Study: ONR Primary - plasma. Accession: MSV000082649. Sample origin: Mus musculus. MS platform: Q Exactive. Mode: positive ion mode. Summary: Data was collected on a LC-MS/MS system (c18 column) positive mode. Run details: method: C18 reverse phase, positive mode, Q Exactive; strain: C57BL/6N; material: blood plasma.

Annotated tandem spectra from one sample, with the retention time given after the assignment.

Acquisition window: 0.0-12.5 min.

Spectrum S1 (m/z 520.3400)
big peaks, above 25% of base peak: 184.0733 [C5H15NO4P+], 104.1069 [C5H14NO+] | mid-size peaks, 5-25%: 520.3412 [precursor], 125.0002 [C2H6O4P+], 86.0966 [C5H12N+], 60.0811 [C3H10N+] | small peaks, below 5%: 227.2398, 112.9584
Interpretation: LPC 18:2, C26H50NO7P, [M+H]+; lysophosphatidylcholine by its class-specific fragments. Double-bond position and branching are not determined. RT = 6.02 min

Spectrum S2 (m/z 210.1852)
big peaks, above 25% of base peak: 210.1853 [precursor] | mid-size peaks, 5-25%: 109.1010 [C8H13+], 95.0855 [C7H11+], 83.0855 [C6H11+], 81.0701 [C6H9+], 67.0546 [C5H7+], 56.0500 [C3H6N+] | small peaks, below 5%: 192.1746 [C13H22N+ loss of H2O], 175.1485 [C13H19+ loss of H2O + NH3], 163.1480 [C12H19+ loss of CH5NO], 133.1011 [C10H13+ loss of C3H11NO], 121.1011 [C9H13+ loss of C4H11NO], 119.0854, 107.0854 [C8H11+], 97.1013 [C7H13+], 93.0698 [C7H9+], 69.0701 [C5H9+], 55.0547 [C4H7+]
Interpretation: Composition C13H24NO+; not identified further. RT = 3.66 min.
Possible structures for C13H25NO2 [M+H-H2O]+ (probability): 13-aminotridec-8-enoic acid, NCCCCC=CCCCCCCC(=O)O: 0.10; none of these: 0.90

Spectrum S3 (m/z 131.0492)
big peaks, above 25% of base peak: 131.0492 [precursor], 103.0542 [C8H7+ loss of CO] | mid-size peaks, 5-25%: 113.9636, 72.9374 | small peaks, below 5%: 125.9610, 107.9506, 104.0575, 91.0542, 90.9478, 90.9033, 89.9399, 71.9521, 71.9295
Interpretation: Composition C9H7O+; not identified further. RT = 3.09 min.
Possible structures for C9H8O2 [M+H-H2O]+ (probability): Cinnamic acid, O=C(O)C=Cc1ccccc1: 0.14; none of these: 0.86

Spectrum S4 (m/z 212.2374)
big peaks, above 25% of base peak: 212.2372 [precursor] | mid-size peaks, 5-25%: 148.9688, 97.1011 [C7H13+], 88.0757, 83.0857 [C6H11+], 69.0702 [C5H9+], 55.0548 [C4H7+] | small peaks, below 5%: 152.9642, 63.9191
Interpretation: Composition C14H30N+; not identified further. RT = 6.34 min

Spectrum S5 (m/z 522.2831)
big peaks, above 25% of base peak: 337.2738 [C21H37O3+] | mid-size peaks, 5-25%: 359.3475, 335.8773, 109.1005 [C8H13+], 95.0856 [C7H11+], 81.0701 [C6H9+], 75.0519, 69.0704 [C5H9+]
Interpretation: Composition C24H45NO9P+; not identified further. Class: Glycerophospholipids. RT = 5.79 min

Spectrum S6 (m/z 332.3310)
big peaks, above 25% of base peak: 332.3311 [precursor], 240.2685 [C16H34N+ loss of C7H8], 91.0543 [C7H7+] | mid-size peaks, 5-25%: 149.0437, 58.0656 [C3H8N+]
Interpretation: Benzyl-dimethyl-tetradecylammonium, CCCCCCCCCCCCCC[N+](C)(C)Cc1ccccc1 or a close isomer (C23H42N, [M]+). Class: Benzene and substituted derivatives. RT = 6.93 min.
Possible structures for C23H42N [M]+ (probability): Benzyl-dimethyl-tetradecylammonium, CCCCCCCCCCCCCC[N+](C)(C)Cc1ccccc1: 0.96; none of these: 0.04

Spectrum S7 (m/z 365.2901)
big peaks, above 25% of base peak: 133.0858 [C6H13O3+], 89.0598 [C4H9O2+], 71.0858 [C5H11+] | mid-size peaks, 5-25%: 85.1013 [C6H13+], 57.0704 [C4H9+] | small peaks, below 5%: 333.7934, 239.1490, 177.1125, 73.0651, 69.0703
Interpretation: C19H41O6+; most likely C19H40O6 as [M+H]+. No structure assigned. RT = 5.90 min.
Possible structures for C19H40O6 [M+H]+ (probability): 3,6,9,12,15-Pentaoxatetracosan-1-ol, CCCCCCCCCOCCOCCOCCOCCOCCO: 0.30; CC(C)CCCCCCOCCOCCOCCOCCOCCO: 0.12; CCCCCC(C)CCOCCOCCOCCOCCOCCO: 0.04; CCC(C)CCCCCOCCOCCOCCOCCOCCO: 0.04; none of these: 0.50

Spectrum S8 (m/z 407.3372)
big peaks, above 25% of base peak: 133.0857, 89.0598, 71.0859 [C5H11+], 57.0704 [C4H9+] | mid-size peaks, 5-25%: 332.6804, 96.0598, 88.9706, 85.1010 [C6H13+] | small peaks, below 5%: 145.1682, 82.0068, 73.0650 [C4H9O+], 57.0133
Interpretation: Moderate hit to Laureth-5, CCCCCCCCCCCCOCCOCCOCCOCCOCCO; C22H46O6 as [M+H]+. The formula is firmer than the structure. Chain, branch and double-bond positions are not determined. RT = 7.12 min

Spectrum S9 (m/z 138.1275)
big peaks, above 25% of base peak: 138.1277 [precursor], 121.1011 [C9H13+ loss of NH3] | mid-size peaks, 5-25%: 93.0699 [C7H9+ loss of C2H7N], 56.9652 | small peaks, below 5%: 123.0677, 113.9639, 110.0962 [C7H12N+ loss of C2H4], 110.0596, 106.9278, 105.0697, 90.9477, 72.9373
Interpretation: Composition C9H16N+; not identified further. RT = 0.57 min

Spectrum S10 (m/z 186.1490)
big peaks, above 25% of base peak: 186.1493 [precursor], 168.1383 [C10H18NO+ loss of H2O] | mid-size peaks, 5-25%: 153.9803, 81.0701 [C6H9+], 56.0501 [C3H6N+] | small peaks, below 5%: 74.9109
Interpretation: C10H20NO2+; most likely C10H19NO2 as [M+H]+. No structure assigned. RT = 3.08 min.
Possible structures for C10H19NO2 [M+H]+ (probability): Atagabalin, CC1CC(CN)(CC(=O)O)CC1C: 0.27; 10-aminodec-4-enoic acid, NCCCCCC=CCCC(=O)O: 0.05; 2-iminodecanoic acid, CCCCCCCCC(=N)C(=O)O: 0.04; none of these: 0.64

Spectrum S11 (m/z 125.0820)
big peaks, above 25% of base peak: 125.0823 [precursor], 83.0605 [C4H7N2+ loss of CH2N2] | mid-size peaks, 5-25%: 107.0603, 84.0557 [C3H6N3+ loss of C2H3N], 84.0445 | small peaks, below 5%: 108.0636, 84.0809, 84.0636
Interpretation: C5H9N4+; most likely C5H8N4 as [M+H]+. No structure assigned. RT = 11.79 min.
Possible structures for C5H8N4 [M+H]+ (probability): 4,6-dimethyl-1,3,5-triazin-2-amine, Cc1nc(C)nc(N)n1: 0.11; none of these: 0.89

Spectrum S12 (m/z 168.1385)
big peaks, above 25% of base peak: 168.1382 [precursor], 56.0500 [C3H6N+] | mid-size peaks, 5-25%: 164.1001, 95.0854 [C7H11+ loss of C3H7NO], 84.9599, 81.0699 [C6H9+ loss of C4H9NO], 79.0544 [C6H7+ loss of C4H11NO], 67.0544 [C5H7+] | small peaks, below 5%: 55.0547 [C4H7+], 50.9435
Interpretation: Composition C10H18NO+; not identified further. RT = 3.10 min.
Possible structures for C10H19NO2 [M+H-H2O]+ (probability): Atagabalin, CC1CC(CN)(CC(=O)O)CC1C: 0.30; none of these: 0.70

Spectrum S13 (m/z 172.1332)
big peaks, above 25% of base peak: 172.1332 [precursor], 154.1226 [C9H16NO+ loss of H2O], 109.1012 [C8H13+ loss of CH5NO2], 56.0500 [C3H6N+] | mid-size peaks, 5-25%: 149.9406, 148.9773, 137.0961 [C9H13O+ loss of H2O + NH3], 136.1121 [C9H14N+ loss of 2 H2O], 130.9665, 125.9610, 119.0857 [C9H11+ loss of 2 H2O + NH3], 107.9505, 95.0852 [C7H11+ loss of C2H7NO2], 93.0700 [C7H9+ loss of C2H9NO2], 91.0544 [C7H7+ loss of C2H11NO2], 89.9398, 69.0702 [C5H9+], 67.0547 [C5H7+]
Interpretation: C9H18NO2+; most likely C9H17NO2 as [M+H]+. No structure assigned. RT = 2.63 min

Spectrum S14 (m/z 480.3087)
big peaks, above 25% of base peak: 339.2896 [C21H39O3+] | mid-size peaks, 5-25%: 426.2823, 177.9164, 95.0853 [C7H11+], 83.0857 [C6H11+], 81.0701 [C6H9+], 69.0702 [C5H9+]
Interpretation: LPE 18:1, C23H46NO7P, [M+H]+; lysophosphatidylethanolamine by its class-specific fragments. Double-bond position and branching are not determined. RT = 6.23 min

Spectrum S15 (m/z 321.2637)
big peaks, above 25% of base peak: 133.0859, 89.0598, 71.0859 [C5H11+] | mid-size peaks, 5-25%: 299.0634, 195.1232 [C8H19O5+], 85.1013 [C6H13+], 57.0703 [C4H9+]
Interpretation: C17H37O5+; most likely C17H36O5 as [M+H]+. No structure assigned. RT = 5.89 min.
Possible structures for C17H36O5 [M+H]+ (probability): 2-[2-[2-(2-nonoxyethoxy)ethoxy]ethoxy]ethanol, CCCCCCCCCOCCOCCOCCOCCO: 0.30; 2-[2-[2-[2-(7-methyloctoxy)ethoxy]ethoxy]ethoxy]ethanol, CC(C)CCCCCCOCCOCCOCCOCCO: 0.04; none of these: 0.66

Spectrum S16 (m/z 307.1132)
big peaks, above 25% of base peak: 174.0760 [C7H12NO4+], 160.0604 [C6H10NO4+], 146.0811 [C6H12NO3+], 132.0655 [C5H10NO3+] | mid-size peaks, 5-25%: 307.1121 [precursor], 130.0499 [C5H8NO3+], 128.0706 [C6H10NO2+], 114.0550 [C5H8NO2+], 102.0549 [C4H8NO2+], 88.0394 [C3H6NO2+], 86.0602 [C4H8NO+], 84.0444 [C4H6NO+], 74.0603 [C3H8NO+] | small peaks, below 5%: 231.0439, 217.1185, 177.0327, 162.0224, 59.0497
Interpretation: C11H19N2O8+; most likely C11H18N2O8 as [M+H]+. No structure assigned. RT = 0.39 min.
Possible structures for C11H18N2O8 [M+H]+ (probability): CC(C(=O)O)N(CCN(CC(=O)O)CC(=O)O)CC(=O)O: 0.14; COC(=O)CN(CCN(CC(=O)O)CC(=O)O)CC(=O)O (in silico): 0.04; CC(CN(CC(=O)O)CC(=O)O)N(CC(=O)O)CC(=O)O: 0.03; none of these: 0.79

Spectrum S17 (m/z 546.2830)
big peaks, above 25% of base peak: 361.2735 [C23H37O3+], 203.1797 [C15H23+], 119.0855 [C9H11+], 95.0856 [C7H11+], 93.0700 [C7H9+], 91.0543 [C7H7+], 81.0701 [C6H9+], 79.0544 [C6H7+], 67.0546 [C5H7+] | mid-size peaks, 5-25%: 362.2747, 161.1325 [C12H17+], 147.1169 [C11H15+], 133.1013 [C10H13+], 129.0551 [C6H9O3+], 117.0698 [C9H9+], 107.0850 [C8H11+], 105.0699 [C8H9+], 83.0857 [C6H11+]
Interpretation: Composition C26H45NO9P+; not identified further. RT = 5.84 min
